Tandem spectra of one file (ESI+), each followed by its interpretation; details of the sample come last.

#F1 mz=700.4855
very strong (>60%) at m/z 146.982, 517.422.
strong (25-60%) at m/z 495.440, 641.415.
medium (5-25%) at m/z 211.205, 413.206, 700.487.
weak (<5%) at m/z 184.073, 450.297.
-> [M+Na]+ of C36H72NO8P. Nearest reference: PC 28:0; the fit is partial. Only the total of carbons and double bonds is known. Compound class: phosphatidylcholine. Observed at 45.0 min.
Peak formulas, by exact mass: 146.982: C2H5NaO4P+; 211.205: C14H27O+; 413.206: C19H35NaO6P+; 450.297: C22H45NO6P+; 517.422: C31H58NaO4+; 641.415: C33H63NaO8P+; 700.487: C36H72NNaO8P+ precursor

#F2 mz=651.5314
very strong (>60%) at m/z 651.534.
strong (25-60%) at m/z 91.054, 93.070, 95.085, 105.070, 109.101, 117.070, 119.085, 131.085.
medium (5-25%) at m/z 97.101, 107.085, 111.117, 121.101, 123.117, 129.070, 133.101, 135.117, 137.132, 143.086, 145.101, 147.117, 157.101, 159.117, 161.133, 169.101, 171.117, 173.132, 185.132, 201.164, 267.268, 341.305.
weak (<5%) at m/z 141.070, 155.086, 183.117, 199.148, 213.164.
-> Ion C43H71O4+, likely [M+H-H2O]+ of C43H72O5; structure open. Class: Glycerolipids. Observed at 49.3 min.
Peak formulas, by exact mass: 91.054: C7H7+; 93.070: C7H9+; 95.085: C7H11+; 97.101: C7H13+; 105.070: C8H9+; 107.085: C8H11+; 109.101: C8H13+; 111.117: C8H15+; 117.070: C9H9+; 119.085: C9H11+; 121.101: C9H13+; 123.117: C9H15+; 129.070: C10H9+; 131.085: C10H11+; 133.101: C10H13+; 135.117: C10H15+; 137.132: C10H17+; 141.070: C11H9+; 143.086: C11H11+; 145.101: C11H13+; 147.117: C11H15+; 155.086: C12H11+; 157.101: C12H13+; 159.117: C12H15+; 161.133: C12H17+; 169.101: C13H13+; 171.117: C13H15+; 173.132: C13H17+; 183.117: C14H15+; 185.132: C14H17+; 199.148: C15H19+; 201.164: C15H21+; 213.164: C16H21+; 267.268: C18H35O+; 341.305: C21H41O3+; 651.534: C43H71O4+ precursor

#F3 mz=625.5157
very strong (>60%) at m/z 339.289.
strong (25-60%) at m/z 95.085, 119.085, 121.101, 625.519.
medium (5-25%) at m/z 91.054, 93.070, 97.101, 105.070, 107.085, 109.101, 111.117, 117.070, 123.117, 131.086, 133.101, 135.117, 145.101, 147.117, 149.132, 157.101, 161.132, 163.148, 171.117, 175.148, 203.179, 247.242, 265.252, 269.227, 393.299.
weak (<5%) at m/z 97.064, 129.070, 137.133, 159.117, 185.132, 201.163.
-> Ion C41H69O4+, likely [M+H-H2O]+ of C41H70O5; structure open. Class: Glycerolipids. Observed at 46.1 min.
Peak formulas, by exact mass: 91.054: C7H7+; 93.070: C7H9+; 95.085: C7H11+; 97.064: C6H9O+; 97.101: C7H13+; 105.070: C8H9+; 107.085: C8H11+; 109.101: C8H13+; 111.117: C8H15+; 117.070: C9H9+; 119.085: C9H11+; 121.101: C9H13+; 123.117: C9H15+; 129.070: C10H9+; 131.086: C10H11+; 133.101: C10H13+; 135.117: C10H15+; 145.101: C11H13+; 147.117: C11H15+; 149.132: C11H17+; 157.101: C12H13+; 159.117: C12H15+; 161.132: C12H17+; 163.148: C12H19+; 171.117: C13H15+; 175.148: C13H19+; 203.179: C15H23+; 247.242: C18H31+; 265.252: C18H33O+; 269.227: C20H29+; 339.289: C21H39O3+; 393.299: C24H41O4+; 625.519: C41H69O4+ precursor

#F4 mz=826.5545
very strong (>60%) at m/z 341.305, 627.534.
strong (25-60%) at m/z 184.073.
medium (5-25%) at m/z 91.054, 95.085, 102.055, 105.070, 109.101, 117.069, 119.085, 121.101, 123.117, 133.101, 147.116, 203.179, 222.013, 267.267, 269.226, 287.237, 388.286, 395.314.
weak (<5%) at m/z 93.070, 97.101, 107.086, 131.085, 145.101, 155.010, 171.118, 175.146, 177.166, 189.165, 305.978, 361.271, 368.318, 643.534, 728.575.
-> Ion C45H81NO10P+, likely [M+H]+ of C45H80NO10P; structure open. Class: Glycerophospholipids. Observed at 51.2 min.
Possible structures for C45H80NO10P [M+H]+ (probability): CCCCCC=CCC=CCC=CCC=CCCCC(=O)OC(COC(=O)CCCCCCCCCCCCCCCCC)COP(=O)(O)OCCNCC(=O)O, p=0.24; something else, p=0.76
Peak formulas, by exact mass: 91.054: C7H7+; 95.085: C7H11+; 102.055: C4H8NO2+; 105.070: C8H9+; 107.086: C8H11+; 109.101: C8H13+; 117.069: C9H9+; 119.085: C9H11+; 121.101: C9H13+; 123.117: C9H15+; 133.101: C10H13+; 145.101: C11H13+; 147.116: C11H15+; 155.010: C3H8O5P+; 184.073: C5H15NO4P+; 203.179: C15H23+; 269.226: C20H29+; 287.237: C20H31O+; 341.305: C21H41O3+; 388.286: C24H38NO3+; 395.314: C24H43O4+; 627.534: C41H71O4+

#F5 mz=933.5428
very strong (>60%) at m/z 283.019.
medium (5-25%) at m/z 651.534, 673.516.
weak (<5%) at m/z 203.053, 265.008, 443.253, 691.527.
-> Lipid PI 40:6 (C49H83O13P, [M+Na]+); chains and positions are not fixed. Observed at 49.5 min.
Peak formulas, by exact mass: 265.008: C6H11NaO8P+; 283.019: C6H13NaO9P+

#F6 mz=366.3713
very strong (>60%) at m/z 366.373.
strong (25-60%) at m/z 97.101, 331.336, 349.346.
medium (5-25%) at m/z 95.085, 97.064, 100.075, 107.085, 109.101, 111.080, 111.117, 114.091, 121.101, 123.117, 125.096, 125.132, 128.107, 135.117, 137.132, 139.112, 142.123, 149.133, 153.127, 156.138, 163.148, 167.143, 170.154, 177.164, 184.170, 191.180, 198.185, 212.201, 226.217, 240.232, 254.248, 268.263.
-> Ion C24H48NO+, likely [M+H]+ of C24H47NO; structure open. Class: Fatty Acyls. Observed at 46.6 min.
Peak formulas, by exact mass: 95.085: C7H11+; 97.064: C6H9O+; 97.101: C7H13+; 100.075: C5H10NO+; 107.085: C8H11+; 109.101: C8H13+; 111.080: C7H11O+; 111.117: C8H15+; 114.091: C6H12NO+; 121.101: C9H13+; 123.117: C9H15+; 125.096: C8H13O+; 125.132: C9H17+; 128.107: C7H14NO+; 135.117: C10H15+; 137.132: C10H17+; 139.112: C9H15O+; 142.123: C8H16NO+; 149.133: C11H17+; 153.127: C10H17O+; 156.138: C9H18NO+; 163.148: C12H19+; 167.143: C11H19O+; 170.154: C10H20NO+; 177.164: C13H21+; 184.170: C11H22NO+; 191.180: C14H23+; 198.185: C12H24NO+; 212.201: C13H26NO+; 226.217: C14H28NO+; 240.232: C15H30NO+; 254.248: C16H32NO+; 268.263: C17H34NO+; 331.336: C24H43+; 349.346: C24H45O+; 366.373: C24H48NO+ precursor

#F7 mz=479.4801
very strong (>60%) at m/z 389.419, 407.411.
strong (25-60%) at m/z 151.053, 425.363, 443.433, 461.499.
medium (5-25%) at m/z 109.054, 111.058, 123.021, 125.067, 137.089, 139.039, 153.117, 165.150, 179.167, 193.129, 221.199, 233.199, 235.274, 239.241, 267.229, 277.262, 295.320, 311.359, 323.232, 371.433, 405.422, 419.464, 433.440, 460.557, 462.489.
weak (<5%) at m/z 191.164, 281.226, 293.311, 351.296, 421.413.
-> Unassigned. Observed at 47.7 min.

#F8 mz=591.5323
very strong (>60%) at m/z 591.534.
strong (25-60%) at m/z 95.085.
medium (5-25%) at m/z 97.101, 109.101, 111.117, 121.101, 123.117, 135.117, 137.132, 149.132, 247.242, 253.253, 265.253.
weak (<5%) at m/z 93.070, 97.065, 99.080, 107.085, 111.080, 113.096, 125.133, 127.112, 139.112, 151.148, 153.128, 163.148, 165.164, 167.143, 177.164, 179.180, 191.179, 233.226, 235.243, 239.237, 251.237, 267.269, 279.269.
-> Composition C38H71O4+; not identified further. Class: Glycerolipids. Observed at 51.1 min.
Peak formulas, by exact mass: 93.070: C7H9+; 95.085: C7H11+; 97.101: C7H13+; 107.085: C8H11+; 109.101: C8H13+; 111.080: C7H11O+; 111.117: C8H15+; 121.101: C9H13+; 123.117: C9H15+; 125.133: C9H17+; 135.117: C10H15+; 137.132: C10H17+; 149.132: C11H17+; 151.148: C11H19+; 153.128: C10H17O+; 163.148: C12H19+; 165.164: C12H21+; 177.164: C13H21+; 179.180: C13H23+; 233.226: C17H29+; 235.243: C17H31+; 247.242: C18H31+; 251.237: C17H31O+; 253.253: C17H33O+; 265.253: C18H33O+; 267.269: C18H35O+; 591.534: C38H71O4+ precursor

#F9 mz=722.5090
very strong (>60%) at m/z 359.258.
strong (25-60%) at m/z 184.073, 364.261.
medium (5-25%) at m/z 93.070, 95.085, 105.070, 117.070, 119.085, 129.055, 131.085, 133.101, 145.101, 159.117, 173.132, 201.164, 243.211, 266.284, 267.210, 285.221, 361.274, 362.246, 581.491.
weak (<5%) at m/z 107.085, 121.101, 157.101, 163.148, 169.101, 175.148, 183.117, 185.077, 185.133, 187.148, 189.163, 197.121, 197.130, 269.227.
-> Composition C41H73NO7P+; not identified further. Class: Glycerophospholipids. Observed at 46.4 min.
Peak formulas, by exact mass: 93.070: C7H9+; 95.085: C7H11+; 105.070: C8H9+; 107.085: C8H11+; 117.070: C9H9+; 119.085: C9H11+; 121.101: C9H13+; 129.055: C6H9O3+; 131.085: C10H11+; 133.101: C10H13+; 145.101: C11H13+; 157.101: C12H13+; 159.117: C12H15+; 163.148: C12H19+; 169.101: C13H13+; 173.132: C13H17+; 183.117: C14H15+; 184.073: C5H15NO4P+; 187.148: C14H19+; 189.163: C14H21+; 197.130: C8H22O3P+; 201.164: C15H21+; 243.211: C18H27+; 266.284: C18H36N+; 267.210: C20H27+; 269.227: C20H29+; 285.221: C20H29O+; 359.258: C23H35O3+; 361.274: C23H37O3+; 362.246: C18H37NO4P+; 364.261: C18H39NO4P+

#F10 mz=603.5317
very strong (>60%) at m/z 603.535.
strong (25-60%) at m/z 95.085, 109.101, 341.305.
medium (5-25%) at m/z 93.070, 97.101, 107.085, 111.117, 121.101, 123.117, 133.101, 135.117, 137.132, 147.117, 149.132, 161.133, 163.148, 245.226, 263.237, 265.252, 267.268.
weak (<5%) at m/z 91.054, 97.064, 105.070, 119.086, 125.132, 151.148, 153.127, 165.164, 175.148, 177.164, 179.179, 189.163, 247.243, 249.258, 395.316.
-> Ion C39H71O4+, likely [M+H-H2O]+ of C39H72O5; structure open. Class: Glycerolipids. Observed at 51.3 min.
Peak formulas, by exact mass: 91.054: C7H7+; 93.070: C7H9+; 95.085: C7H11+; 97.064: C6H9O+; 97.101: C7H13+; 105.070: C8H9+; 107.085: C8H11+; 109.101: C8H13+; 111.117: C8H15+; 119.086: C9H11+; 121.101: C9H13+; 123.117: C9H15+; 133.101: C10H13+; 135.117: C10H15+; 137.132: C10H17+; 147.117: C11H15+; 149.132: C11H17+; 151.148: C11H19+; 153.127: C10H17O+; 161.133: C12H17+; 163.148: C12H19+; 165.164: C12H21+; 175.148: C13H19+; 179.179: C13H23+; 245.226: C18H29+; 247.243: C18H31+; 249.258: C18H33+; 263.237: C18H31O+; 265.252: C18H33O+; 267.268: C18H35O+; 341.305: C21H41O3+; 395.316: C24H43O4+; 603.535: C39H71O4+ precursor

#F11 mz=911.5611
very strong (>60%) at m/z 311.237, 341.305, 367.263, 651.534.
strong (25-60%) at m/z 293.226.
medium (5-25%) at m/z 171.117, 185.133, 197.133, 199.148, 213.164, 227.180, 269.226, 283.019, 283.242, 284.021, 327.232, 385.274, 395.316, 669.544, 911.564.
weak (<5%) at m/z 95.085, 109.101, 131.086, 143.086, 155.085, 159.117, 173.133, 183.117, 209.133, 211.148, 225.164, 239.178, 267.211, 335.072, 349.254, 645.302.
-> Ion C49H84O13P+, likely [M+H]+ of C49H83O13P; structure open. Class: Glycerophospholipids. Observed at 49.5 min.
Peak formulas, by exact mass: 95.085: C7H11+; 109.101: C8H13+; 159.117: C12H15+; 171.117: C13H15+; 183.117: C14H15+; 185.133: C14H17+; 197.133: C15H17+; 199.148: C15H19+; 211.148: C16H19+; 213.164: C16H21+; 225.164: C17H21+; 227.180: C17H23+; 267.211: C20H27+; 269.226: C20H29+; 283.242: C21H31+; 293.226: C22H29+; 311.237: C22H31O+; 327.232: C22H31O2+; 335.072: C9H20O11P+; 341.305: C21H41O3+; 367.263: C25H35O2+; 385.274: C25H37O3+; 395.316: C24H43O4+; 911.564: C49H84O13P+ precursor

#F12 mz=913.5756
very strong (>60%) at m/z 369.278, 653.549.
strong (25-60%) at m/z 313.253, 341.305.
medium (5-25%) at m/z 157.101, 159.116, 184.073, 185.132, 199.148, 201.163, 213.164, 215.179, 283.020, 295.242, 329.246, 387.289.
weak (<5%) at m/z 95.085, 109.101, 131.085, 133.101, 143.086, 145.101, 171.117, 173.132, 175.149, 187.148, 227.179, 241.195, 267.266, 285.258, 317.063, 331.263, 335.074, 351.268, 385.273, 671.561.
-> Ion C49H86O13P+, likely [M+H]+ of C49H85O13P; structure open. Class: Glycerophospholipids. Observed at 50.7 min.
Peak formulas, by exact mass: 95.085: C7H11+; 131.085: C10H11+; 145.101: C11H13+; 157.101: C12H13+; 159.116: C12H15+; 171.117: C13H15+; 185.132: C14H17+; 199.148: C15H19+; 201.163: C15H21+; 213.164: C16H21+; 215.179: C16H23+; 295.242: C22H31+; 313.253: C22H33O+; 329.246: C22H33O2+; 341.305: C21H41O3+; 351.268: C25H35O+; 369.278: C25H37O2+; 387.289: C25H39O3+

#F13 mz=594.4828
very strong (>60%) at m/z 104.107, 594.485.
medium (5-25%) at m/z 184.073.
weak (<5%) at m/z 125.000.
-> Composition C32H69NO6P+; not identified further. Class: Glycerophospholipids. Observed at 48.9 min.
Peak formulas, by exact mass: 104.107: C5H14NO+; 184.073: C5H15NO4P+; 594.485: C32H69NO6P+ precursor

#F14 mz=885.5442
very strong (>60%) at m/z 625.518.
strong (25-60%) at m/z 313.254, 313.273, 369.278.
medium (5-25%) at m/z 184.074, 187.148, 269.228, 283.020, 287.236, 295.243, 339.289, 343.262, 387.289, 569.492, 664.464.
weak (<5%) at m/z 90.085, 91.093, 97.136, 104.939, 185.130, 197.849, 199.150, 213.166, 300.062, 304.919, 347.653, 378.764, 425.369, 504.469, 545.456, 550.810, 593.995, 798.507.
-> Ion C47H82O13P+, likely [M+H]+ of C47H81O13P; structure open. Class: Glycerophospholipids. Observed at 45.4 min.
Peak formulas, by exact mass: 184.074: C9H12O4+•; 187.148: C14H19+; 283.020: C8H12O9P+; 287.236: C20H31O+; 313.254: C22H33O+; 313.273: C19H37O3+; 339.289: C21H39O3+; 343.262: C23H35O2+; 369.278: C25H37O2+; 387.289: C25H39O3+; 569.492: C38H65O3+

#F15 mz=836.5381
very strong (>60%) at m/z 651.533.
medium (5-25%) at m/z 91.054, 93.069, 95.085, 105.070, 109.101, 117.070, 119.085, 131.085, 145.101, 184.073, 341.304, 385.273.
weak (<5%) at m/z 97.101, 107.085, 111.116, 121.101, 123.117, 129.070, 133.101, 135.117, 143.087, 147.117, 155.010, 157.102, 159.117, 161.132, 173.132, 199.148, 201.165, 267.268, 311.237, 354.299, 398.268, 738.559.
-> phosphatidylserine; PS 40:6; C46H78NO10P; [M+H]+. Only the total of carbons and double bonds is known. Observed at 50.5 min.
Peak formulas, by exact mass: 91.054: C7H7+; 93.069: C7H9+; 95.085: C7H11+; 97.101: C7H13+; 105.070: C8H9+; 109.101: C8H13+; 117.070: C9H9+; 119.085: C9H11+; 123.117: C9H15+; 131.085: C10H11+; 133.101: C10H13+; 145.101: C11H13+; 267.268: C18H35O+; 341.304: C21H41O3+; 354.299: C21H40NO3+; 385.273: C25H37O3+

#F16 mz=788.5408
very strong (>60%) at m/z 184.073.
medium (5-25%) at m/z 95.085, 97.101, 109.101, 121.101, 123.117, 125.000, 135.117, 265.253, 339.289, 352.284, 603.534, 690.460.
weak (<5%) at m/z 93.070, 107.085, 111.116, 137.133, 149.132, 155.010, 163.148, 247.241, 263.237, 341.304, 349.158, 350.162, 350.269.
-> Ion C42H79NO10P+, likely [M+H]+ of C42H78NO10P; structure open. Class: Glycerophospholipids. Observed at 50.9 min.
Peak formulas, by exact mass: 93.070: C7H9+; 95.085: C7H11+; 97.101: C7H13+; 109.101: C8H13+; 121.101: C9H13+; 123.117: C9H15+; 125.000: C2H6O4P+; 135.117: C10H15+; 184.073: C5H15NO4P+; 265.253: C18H33O+; 339.289: C21H39O3+; 349.158: C26H21O+; 352.284: C21H38NO3+; 603.534: C39H71O4+; 690.460: C40H67O7P+•

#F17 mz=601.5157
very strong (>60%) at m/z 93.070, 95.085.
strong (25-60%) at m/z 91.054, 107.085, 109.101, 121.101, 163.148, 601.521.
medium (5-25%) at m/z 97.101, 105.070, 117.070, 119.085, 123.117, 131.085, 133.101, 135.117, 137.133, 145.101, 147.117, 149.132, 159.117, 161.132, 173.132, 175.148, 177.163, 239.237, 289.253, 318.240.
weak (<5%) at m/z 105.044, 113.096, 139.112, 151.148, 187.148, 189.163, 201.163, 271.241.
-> Ion C39H69O4+, likely [M+H-H2O]+ of C39H70O5; structure open. Class: Glycerolipids. Observed at 46.8 min.
Peak formulas, by exact mass: 91.054: C7H7+; 93.070: C7H9+; 95.085: C7H11+; 97.101: C7H13+; 105.070: C8H9+; 107.085: C8H11+; 109.101: C8H13+; 113.096: C7H13O+; 117.070: C9H9+; 119.085: C9H11+; 121.101: C9H13+; 123.117: C9H15+; 131.085: C10H11+; 133.101: C10H13+; 135.117: C10H15+; 137.133: C10H17+; 145.101: C11H13+; 147.117: C11H15+; 149.132: C11H17+; 151.148: C11H19+; 159.117: C12H15+; 161.132: C12H17+; 163.148: C12H19+; 173.132: C13H17+; 175.148: C13H19+; 177.163: C13H21+; 187.148: C14H19+; 189.163: C14H21+; 239.237: C16H31O+; 289.253: C20H33O+; 601.521: C39H69O4+ precursor

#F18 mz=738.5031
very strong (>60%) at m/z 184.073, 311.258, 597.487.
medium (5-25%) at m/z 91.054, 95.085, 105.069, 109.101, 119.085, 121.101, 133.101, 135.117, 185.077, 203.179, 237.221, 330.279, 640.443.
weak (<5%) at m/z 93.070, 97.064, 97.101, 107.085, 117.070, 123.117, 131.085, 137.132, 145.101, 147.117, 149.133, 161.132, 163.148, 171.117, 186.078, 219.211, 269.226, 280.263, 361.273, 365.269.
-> Composition C41H73NO8P+; not identified further. Class: Glycerophospholipids. Observed at 50.0 min.
Peak formulas, by exact mass: 91.054: C7H7+; 93.070: C7H9+; 95.085: C7H11+; 105.069: C8H9+; 107.085: C8H11+; 109.101: C8H13+; 119.085: C9H11+; 121.101: C9H13+; 133.101: C10H13+; 135.117: C10H15+; 184.073: C5H15NO4P+; 203.179: C15H23+; 237.221: C16H29O+; 311.258: C19H35O3+; 330.279: C22H36NO+; 365.269: C22H37O4+; 597.487: C39H65O4+; 640.443: C36H65O7P+•

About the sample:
Source: Homo sapiens
Acquired on: LTQ Orbitrap Velos
Time: 12 hours
Method: lipidomics, positive mode
Treatment: MERS-CoV delta16 mutant infection
Material: Calu-3 2B4 cells
Study: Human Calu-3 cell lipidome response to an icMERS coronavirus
